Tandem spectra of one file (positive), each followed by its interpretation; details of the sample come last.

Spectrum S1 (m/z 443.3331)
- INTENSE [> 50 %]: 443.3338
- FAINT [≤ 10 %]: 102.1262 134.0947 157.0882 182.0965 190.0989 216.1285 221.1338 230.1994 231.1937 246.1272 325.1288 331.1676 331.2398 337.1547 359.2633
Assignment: No annotation. Elutes at 1623 s.

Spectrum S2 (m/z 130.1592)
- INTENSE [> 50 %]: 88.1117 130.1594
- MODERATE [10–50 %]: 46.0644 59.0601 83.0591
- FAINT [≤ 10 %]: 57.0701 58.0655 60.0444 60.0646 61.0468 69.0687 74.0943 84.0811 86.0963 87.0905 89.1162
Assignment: The ion is C8H20N+. Likely class: Organonitrogen compounds. Elutes at 1634 s.
Fragment ions: 130.1594: C8H20N+ (precursor); 88.1117: C5H14N+ (C3H6 lost); 86.0963: C5H12N+ (C3H8 lost); 58.0655: C3H8N+ (C5H12 lost); 46.0644: C2H8N+ (C6H12 lost)

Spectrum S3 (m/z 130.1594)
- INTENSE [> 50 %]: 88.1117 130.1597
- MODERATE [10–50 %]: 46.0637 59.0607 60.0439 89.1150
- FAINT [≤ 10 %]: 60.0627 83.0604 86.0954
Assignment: The ion is C8H20N+. Likely class: Organonitrogen compounds. Elutes at 1634 s.
Fragment ions: 130.1597: C8H20N+ (precursor); 88.1117: C5H14N+ (C3H6 lost)

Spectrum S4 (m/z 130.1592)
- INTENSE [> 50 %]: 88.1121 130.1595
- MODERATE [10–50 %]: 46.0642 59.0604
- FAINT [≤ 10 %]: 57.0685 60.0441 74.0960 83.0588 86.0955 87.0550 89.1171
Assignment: The ion is C8H20N+. Likely class: Organonitrogen compounds. Elutes at 1635 s.
Fragment ions: 130.1595: C8H20N+ (precursor); 88.1121: C5H14N+ (C3H6 lost); 74.0960: C4H12N+ (C4H8 lost); 46.0642: C2H8N+ (C6H12 lost)

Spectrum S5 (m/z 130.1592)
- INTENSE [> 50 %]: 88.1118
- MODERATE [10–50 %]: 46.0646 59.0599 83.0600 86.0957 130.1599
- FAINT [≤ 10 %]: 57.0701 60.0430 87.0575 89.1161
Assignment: The ion is C8H20N+. Likely class: Organonitrogen compounds. Elutes at 1621 s.
Fragment ions: 130.1599: C8H20N+ (precursor); 88.1118: C5H14N+ (C3H6 lost); 86.0957: C5H12N+ (C3H8 lost); 57.0701: C4H9+ (C4H11N lost); 46.0646: C2H8N+ (C6H12 lost)

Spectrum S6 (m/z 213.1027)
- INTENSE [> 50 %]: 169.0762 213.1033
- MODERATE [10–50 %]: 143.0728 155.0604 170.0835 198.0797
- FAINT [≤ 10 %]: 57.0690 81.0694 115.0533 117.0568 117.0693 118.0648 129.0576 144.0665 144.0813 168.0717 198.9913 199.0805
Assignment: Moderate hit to Harmine, [nH]1c2cc(OC)ccc2c2ccnc(C)c12; C13H12N2O as [M+H]+. The formula is firmer than the structure. (Harmala alkaloids). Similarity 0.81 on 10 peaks. Elutes at 1621 s.
Fragment ions: 213.1033: C13H13N2O+ (precursor); 198.0797: C12H10N2O+•; 170.0835: C11H10N2+•; 169.0762: C11H9N2+ (C2H4O lost); 155.0604: C10H7N2+ (C3H6O lost); 144.0813: C10H10N+ (C3H3NO lost); 118.0648: C8H8N+ (C5H5NO lost); 115.0533: C9H7+ (C4H6N2O lost)

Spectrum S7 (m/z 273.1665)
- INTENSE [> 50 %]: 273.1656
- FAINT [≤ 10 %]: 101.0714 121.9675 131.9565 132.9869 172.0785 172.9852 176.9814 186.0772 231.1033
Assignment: Unknown. Elutes at 1616 s.

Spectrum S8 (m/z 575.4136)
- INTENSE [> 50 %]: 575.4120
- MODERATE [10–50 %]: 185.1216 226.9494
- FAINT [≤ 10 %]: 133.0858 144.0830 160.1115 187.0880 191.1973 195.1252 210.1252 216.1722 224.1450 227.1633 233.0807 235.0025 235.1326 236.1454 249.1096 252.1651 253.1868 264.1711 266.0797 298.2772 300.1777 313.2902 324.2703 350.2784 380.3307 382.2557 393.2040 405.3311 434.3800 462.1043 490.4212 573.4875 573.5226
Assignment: No confident match or formula. Elutes at 1624 s.

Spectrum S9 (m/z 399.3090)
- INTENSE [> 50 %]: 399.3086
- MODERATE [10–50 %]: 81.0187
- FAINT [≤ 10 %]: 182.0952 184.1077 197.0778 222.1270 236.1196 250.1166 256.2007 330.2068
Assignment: No annotation. Elutes at 1632 s.

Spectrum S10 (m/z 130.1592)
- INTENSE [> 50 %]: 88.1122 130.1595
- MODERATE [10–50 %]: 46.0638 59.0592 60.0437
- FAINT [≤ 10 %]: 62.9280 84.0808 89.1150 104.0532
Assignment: The ion is C8H20N+. Likely class: Organonitrogen compounds. Elutes at 1622 s.
Fragment ions: 130.1595: C8H20N+ (precursor); 88.1122: C5H14N+ (C3H6 lost)

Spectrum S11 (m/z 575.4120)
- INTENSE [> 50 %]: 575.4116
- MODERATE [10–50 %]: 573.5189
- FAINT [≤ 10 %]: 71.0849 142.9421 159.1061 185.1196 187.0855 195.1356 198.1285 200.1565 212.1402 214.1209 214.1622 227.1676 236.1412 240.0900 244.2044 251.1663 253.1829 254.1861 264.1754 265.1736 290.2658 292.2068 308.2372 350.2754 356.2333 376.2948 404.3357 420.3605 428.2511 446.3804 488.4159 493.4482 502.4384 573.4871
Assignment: Unknown. Elutes at 1633 s.

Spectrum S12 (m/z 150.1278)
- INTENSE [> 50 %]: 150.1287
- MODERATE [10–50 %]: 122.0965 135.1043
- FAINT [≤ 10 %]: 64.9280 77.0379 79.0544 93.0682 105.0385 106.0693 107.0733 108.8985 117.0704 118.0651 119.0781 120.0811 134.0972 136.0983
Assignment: The ion is C10H16N+. Elutes at 1631 s.
Fragment ions: 150.1287: C10H16N+ (precursor); 135.1043: C9H13N+•; 134.0972: C9H12N+ (CH4 lost); 122.0965: C8H12N+ (C2H4 lost); 120.0811: C8H10N+ (C2H6 lost); 107.0733: C7H9N+•; 79.0544: C6H7+ (C4H9N lost); 77.0379: C6H5+ (C4H11N lost)

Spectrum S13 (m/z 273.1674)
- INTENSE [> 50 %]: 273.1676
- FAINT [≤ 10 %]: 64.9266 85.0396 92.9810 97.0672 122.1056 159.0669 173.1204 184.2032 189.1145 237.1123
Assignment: No confident match or formula. Elutes at 1641 s.

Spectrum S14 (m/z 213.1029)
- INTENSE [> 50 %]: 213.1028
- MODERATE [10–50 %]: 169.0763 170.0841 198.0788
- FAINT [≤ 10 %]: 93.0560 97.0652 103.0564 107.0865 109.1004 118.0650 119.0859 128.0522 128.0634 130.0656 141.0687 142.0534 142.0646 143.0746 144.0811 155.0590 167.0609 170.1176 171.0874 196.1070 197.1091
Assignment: [M+H]+ of C13H12N2O. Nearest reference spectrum Harmine, COc1ccc2c(c1)[nH]c1c(C)nccc12; the fit is partial, so an isomer is as likely. Class: Alkaloids and derivatives / Harmala alkaloids. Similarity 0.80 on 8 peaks. Elutes at 1638 s.
Fragment ions: 213.1028: C13H13N2O+ (precursor); 198.0788: C12H10N2O+•; 170.0841: C11H10N2+•; 169.0763: C11H9N2+ (C2H4O lost); 144.0811: C10H10N+ (C3H3NO lost); 142.0646: C10H8N+ (C3H5NO lost); 118.0650: C8H8N+ (C5H5NO lost)

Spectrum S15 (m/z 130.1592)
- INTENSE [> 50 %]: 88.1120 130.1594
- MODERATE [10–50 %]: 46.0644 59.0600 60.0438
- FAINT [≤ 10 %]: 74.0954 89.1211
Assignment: The ion is C8H20N+. Likely class: Organonitrogen compounds. Elutes at 1621 s.
Fragment ions: 130.1594: C8H20N+ (precursor); 88.1120: C5H14N+ (C3H6 lost); 46.0644: C2H8N+ (C6H12 lost)

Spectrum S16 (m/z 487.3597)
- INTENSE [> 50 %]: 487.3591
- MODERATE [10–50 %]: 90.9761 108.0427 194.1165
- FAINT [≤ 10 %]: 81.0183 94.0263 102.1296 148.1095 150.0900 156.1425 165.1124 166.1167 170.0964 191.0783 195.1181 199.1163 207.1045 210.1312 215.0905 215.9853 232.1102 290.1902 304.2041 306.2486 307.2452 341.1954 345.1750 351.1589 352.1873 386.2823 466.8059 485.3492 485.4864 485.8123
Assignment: Unknown. Elutes at 1628 s.

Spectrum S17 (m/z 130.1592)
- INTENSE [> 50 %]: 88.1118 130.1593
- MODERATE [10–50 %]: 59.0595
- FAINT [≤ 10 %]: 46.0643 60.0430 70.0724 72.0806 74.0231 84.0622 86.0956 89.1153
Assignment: The ion is C8H20N+. Likely class: Organonitrogen compounds. Elutes at 1620 s.
Fragment ions: 130.1593: C8H20N+ (precursor); 88.1118: C5H14N+ (C3H6 lost); 86.0956: C5H12N+ (C3H8 lost); 72.0806: C4H10N+ (C4H10 lost); 46.0643: C2H8N+ (C6H12 lost)

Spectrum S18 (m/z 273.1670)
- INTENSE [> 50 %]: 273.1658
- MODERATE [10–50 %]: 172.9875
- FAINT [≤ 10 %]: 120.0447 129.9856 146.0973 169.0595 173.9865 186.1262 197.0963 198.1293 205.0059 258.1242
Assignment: Not annotated. Elutes at 1616 s.

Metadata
Organism: Pseudomonas aeruginosa
Acquired on: timsTOF Pro
Preparation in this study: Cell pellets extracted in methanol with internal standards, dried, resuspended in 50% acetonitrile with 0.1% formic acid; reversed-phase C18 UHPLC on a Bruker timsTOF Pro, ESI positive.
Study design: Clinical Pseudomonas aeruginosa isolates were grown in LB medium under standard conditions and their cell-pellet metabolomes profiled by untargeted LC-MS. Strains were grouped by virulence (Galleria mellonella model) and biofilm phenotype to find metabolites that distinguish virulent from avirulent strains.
Strain: isolate ESP088
Time: grown to OD600 about 2
Material: bacterial cell pellet
Extract: methanol
Method: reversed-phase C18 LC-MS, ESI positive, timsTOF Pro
Medium: LB medium
Dataset: Pseudomonas aeruginosa clinical isolates
Repository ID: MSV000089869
